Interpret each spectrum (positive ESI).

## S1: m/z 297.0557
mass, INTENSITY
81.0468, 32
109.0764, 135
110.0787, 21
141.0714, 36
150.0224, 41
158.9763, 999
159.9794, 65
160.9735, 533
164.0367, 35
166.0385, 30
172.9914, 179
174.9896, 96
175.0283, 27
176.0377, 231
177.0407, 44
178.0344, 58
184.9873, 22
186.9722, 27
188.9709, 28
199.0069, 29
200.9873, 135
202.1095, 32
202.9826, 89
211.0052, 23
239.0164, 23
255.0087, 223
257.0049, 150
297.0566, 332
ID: imazalil, C=CCOC(Cn1ccnc1)c1ccc(Cl)cc1Cl; C14H14Cl2N2O, [M+H]+. No standard was run. Likely class: Benzene and substituted derivatives. Retention 297 s.
Fragment ions: m/z 109.0764 C6H9N2+; m/z 158.9763 C7H5Cl2+; m/z 172.9914 C8H7Cl2+; m/z 200.9873 C9H7Cl2O+ (C5H8N2 lost); m/z 255.0087 C11H9Cl2N2O+ (C3H6 lost); m/z 297.0566 C14H15Cl2N2O+ precursor
Possible structures for C14H14Cl2N2O [M+H]+ (probability): imazalil, C=CCOC(Cn1ccnc1)c1ccc(Cl)cc1Cl, p=1.00; something else, p=0.00

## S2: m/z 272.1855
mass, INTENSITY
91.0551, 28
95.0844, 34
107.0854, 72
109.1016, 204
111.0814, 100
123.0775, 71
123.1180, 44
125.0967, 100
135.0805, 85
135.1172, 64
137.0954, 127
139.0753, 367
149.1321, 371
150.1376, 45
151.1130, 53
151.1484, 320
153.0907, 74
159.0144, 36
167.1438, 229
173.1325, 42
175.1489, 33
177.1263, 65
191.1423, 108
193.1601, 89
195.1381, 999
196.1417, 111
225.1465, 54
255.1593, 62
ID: C14H26NO4+; most likely C14H22O4 as [M+NH4]+. No structure assigned. Retention 332 s.
Fragment ions: m/z 107.0854 C8H11+; m/z 109.1016 C8H13+; m/z 111.0814 C7H11O+; m/z 125.0967 C8H13O+; m/z 135.0805 C9H11O+; m/z 135.1172 C10H15+; m/z 137.0954 C9H13O+; m/z 139.0753 C8H11O2+; m/z 149.1321 C11H17+; m/z 151.1484 C11H19+; m/z 153.0907 C9H13O2+; m/z 167.1438 C11H19O+; m/z 173.1325 C13H17+ (CH9NO4 lost); m/z 195.1381 C12H19O2+ (C2H7NO2 lost); m/z 255.1593 C14H23O4+ (NH3 lost)

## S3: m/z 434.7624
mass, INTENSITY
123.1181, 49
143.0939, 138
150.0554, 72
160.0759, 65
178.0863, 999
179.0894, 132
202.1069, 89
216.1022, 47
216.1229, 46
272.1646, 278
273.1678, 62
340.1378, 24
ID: No confident match or formula. Retention 323 s.

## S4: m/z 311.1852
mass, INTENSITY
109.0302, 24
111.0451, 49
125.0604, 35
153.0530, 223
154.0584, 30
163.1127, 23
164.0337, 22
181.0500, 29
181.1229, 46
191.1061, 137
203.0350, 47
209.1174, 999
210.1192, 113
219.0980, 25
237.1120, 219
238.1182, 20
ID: C17H27O5+; most likely C17H26O5 as [M+H]+. No structure assigned. Retention 356 s.
Fragment ions: m/z 111.0451 C6H7O2+; m/z 181.1229 C11H17O2+; m/z 191.1061 C12H15O2+; m/z 209.1174 C12H17O3+; m/z 237.1120 C13H17O4+ (C4H10O lost)

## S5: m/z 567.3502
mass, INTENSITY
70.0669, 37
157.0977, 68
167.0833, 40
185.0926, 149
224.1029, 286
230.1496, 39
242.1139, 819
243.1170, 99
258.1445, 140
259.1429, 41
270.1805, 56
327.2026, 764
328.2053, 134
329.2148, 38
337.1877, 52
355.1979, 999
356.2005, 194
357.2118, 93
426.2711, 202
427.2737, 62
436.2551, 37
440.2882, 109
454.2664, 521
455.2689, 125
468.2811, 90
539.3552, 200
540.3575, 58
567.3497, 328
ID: C27H47N6O7+; most likely C27H46N6O7 as [M+H]+. No structure assigned. Likely class: Carboxylic acids and derivatives. Retention 283 s.
Fragment ions: m/z 157.0977 C7H13N2O2+; m/z 185.0926 C8H13N2O3+; m/z 224.1029 C10H14N3O3+; m/z 242.1139 C10H16N3O4+; m/z 258.1445 C11H20N3O4+; m/z 327.2026 C15H27N4O4+; m/z 337.1877 C16H25N4O4+; m/z 355.1979 C16H27N4O5+; m/z 426.2711 C20H36N5O5+; m/z 440.2882 C21H38N5O5+; m/z 454.2664 C21H36N5O6+; m/z 468.2811 C22H38N5O6+ (C5H9NO lost); m/z 539.3552 C26H47N6O6+ (CO lost); m/z 567.3497 C27H47N6O7+ precursor
Possible structures for C27H46N6O7 [M+H]+ (probability): Cyclo(glycylleucylvalylleucylprolylseryl), CC(C)CC1N=C(O)C(C(C)C)N=C(O)C(CC(C)C)N=C(O)CN=C(O)C(CO)N=C(O)C2CCCN2C1=O, p=0.09; CCC(C)C1NC(=O)CNC(=O)C(CO)NC(=O)C2CCCN2C(=O)C(C(C)CC)NC(=O)C(C(C)C)NC1=O (in silico), p=0.06; something else, p=0.85

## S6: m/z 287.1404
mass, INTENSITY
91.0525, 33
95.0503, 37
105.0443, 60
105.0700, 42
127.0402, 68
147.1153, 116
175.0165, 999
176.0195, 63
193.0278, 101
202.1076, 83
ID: Not annotated. Retention 316 s.

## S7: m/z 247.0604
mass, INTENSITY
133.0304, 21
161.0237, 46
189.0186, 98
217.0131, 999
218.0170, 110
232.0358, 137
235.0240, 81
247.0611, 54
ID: C13H10O5, seen as [M+H]+. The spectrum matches Isopimpinellin, COc1c2ccoc2c(OC)c2oc(=O)ccc12 (MSI level 2). (Phenylpropanoids and polyketides > Coumarins and derivatives). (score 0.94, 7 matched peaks). Retention 314 s.
Fragment ions: m/z 161.0237 C9H5O3+ (C4H6O2 lost); m/z 247.0611 C13H11O5+ precursor

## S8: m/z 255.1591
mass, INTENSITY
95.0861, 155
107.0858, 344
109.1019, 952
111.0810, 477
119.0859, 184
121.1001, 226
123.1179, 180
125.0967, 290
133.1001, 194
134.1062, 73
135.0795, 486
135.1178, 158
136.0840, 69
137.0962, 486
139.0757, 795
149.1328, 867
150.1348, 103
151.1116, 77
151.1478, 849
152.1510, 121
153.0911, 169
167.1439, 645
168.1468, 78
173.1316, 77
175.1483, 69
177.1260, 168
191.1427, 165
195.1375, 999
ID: Ion formula C14H23O4+; adduct and structure open. Retention 331 s.
Fragment ions: m/z 95.0861 C7H11+; m/z 107.0858 C8H11+; m/z 109.1019 C8H13+; m/z 111.0810 C7H11O+; m/z 119.0859 C9H11+; m/z 123.1179 C9H15+; m/z 125.0967 C8H13O+; m/z 135.1178 C10H15+; m/z 137.0962 C9H13O+; m/z 139.0757 C8H11O2+; m/z 149.1328 C11H17+; m/z 151.1116 C10H15O+; m/z 151.1478 C11H19+; m/z 153.0911 C9H13O2+; m/z 167.1439 C11H19O+ (C3H4O3 lost); m/z 175.1483 C13H19+ (CH4O4 lost); m/z 191.1427 C13H19O+ (CH2O2 + H2O lost); m/z 195.1375 C12H19O2+ (C2H4O2 lost)

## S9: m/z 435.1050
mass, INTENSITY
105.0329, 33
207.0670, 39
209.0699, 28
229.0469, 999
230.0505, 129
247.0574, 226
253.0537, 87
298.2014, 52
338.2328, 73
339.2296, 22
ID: Ion formula C22H20NaO8+; adduct and structure open. Retention 305 s.
Fragment ions: m/z 229.0469 C11H10NaO4+; m/z 247.0574 C11H12NaO5+

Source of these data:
Source given for the study: food metagenome
Mass spectrometer: maXis
Method: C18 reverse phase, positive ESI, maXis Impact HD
Material: beverage
Extract: ethanol-water
Dataset: GFOP - Food - Plate1-26;28
Accession: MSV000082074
